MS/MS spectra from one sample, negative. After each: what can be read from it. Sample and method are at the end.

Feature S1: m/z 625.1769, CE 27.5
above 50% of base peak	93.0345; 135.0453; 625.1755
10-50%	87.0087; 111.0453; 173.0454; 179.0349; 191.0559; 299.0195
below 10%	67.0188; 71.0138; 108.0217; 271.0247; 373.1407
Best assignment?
Ion C28H33O16-, likely [M-H]- of C28H34O16; structure open. Likely class: Organooxygen compounds. Confidence 0.98.
Peak formulas, by exact mass: 67.0188: C4H3O-; 71.0138: C3H3O2-; 87.0087: C3H3O3-; 93.0345: C6H5O-; 111.0453: C6H7O2-; 135.0453: C8H7O2-; 173.0454: C7H9O5-; 179.0349: C9H7O4-; 191.0559: C7H11O6-; 625.1755: C28H33O16- precursor

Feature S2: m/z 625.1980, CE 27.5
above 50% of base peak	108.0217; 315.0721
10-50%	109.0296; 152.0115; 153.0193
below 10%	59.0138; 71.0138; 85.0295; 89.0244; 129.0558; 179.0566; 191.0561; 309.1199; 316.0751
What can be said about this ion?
Best ion formula, uncertain: C25H37O18-. Confidence 0.65.
Peak formulas, by exact mass: 59.0138: C2H3O2-; 71.0138: C3H3O2-; 85.0295: C4H5O2-; 108.0217: C6H4O2-•; 109.0296: C6H5O2-; 152.0115: C7H4O4-•; 153.0193: C7H5O4-; 309.1199: C12H21O9-; 315.0721: C13H15O9-

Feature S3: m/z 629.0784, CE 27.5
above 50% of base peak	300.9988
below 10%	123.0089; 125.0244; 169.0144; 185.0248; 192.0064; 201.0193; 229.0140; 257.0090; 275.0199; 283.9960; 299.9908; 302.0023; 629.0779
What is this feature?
Ion C28H21O17-, likely [M-H]- of C28H22O17; structure open. Likely class: Tannins. Confidence 0.73.

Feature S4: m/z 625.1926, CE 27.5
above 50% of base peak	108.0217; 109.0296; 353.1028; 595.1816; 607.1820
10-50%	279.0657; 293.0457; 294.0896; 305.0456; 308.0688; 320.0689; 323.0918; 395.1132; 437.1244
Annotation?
Best ion formula, uncertain: C32H33O13-. Confidence 0.81.
Peak formulas, by exact mass: 108.0217: C6H4O2-•; 109.0296: C6H5O2-; 279.0657: C17H11O4-; 293.0457: C17H9O5-; 294.0896: C18H14O4-•; 308.0688: C18H12O5-•; 320.0689: C19H12O5-•; 323.0918: C19H15O5-; 353.1028: C20H17O6-; 395.1132: C22H19O7-; 437.1244: C24H21O8-; 595.1816: C31H31O12- (CH2O lost); 607.1820: C32H31O12- (H2O lost)

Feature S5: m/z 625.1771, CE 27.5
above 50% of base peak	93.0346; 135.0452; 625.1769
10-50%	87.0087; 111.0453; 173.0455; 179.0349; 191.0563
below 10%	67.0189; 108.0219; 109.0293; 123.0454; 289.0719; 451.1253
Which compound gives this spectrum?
Ion C28H33O16-, likely [M-H]- of C28H34O16; structure open. Confidence 0.99.
Peak formulas, by exact mass: 67.0189: C4H3O-; 87.0087: C3H3O3-; 93.0346: C6H5O-; 109.0293: C6H5O2-; 111.0453: C6H7O2-; 123.0454: C7H7O2-; 135.0452: C8H7O2-; 173.0455: C7H9O5-; 179.0349: C9H7O4-; 191.0563: C7H11O6-; 289.0719: C15H13O6-; 451.1253: C21H23O11-; 625.1769: C28H33O16- precursor

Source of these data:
Source given for the study: Bergenia purpurascens
Mass spectrometer: Q Exactive
Title: Reference metabolome of Bergenia purpurascens, several tissues, redundant spectra removed
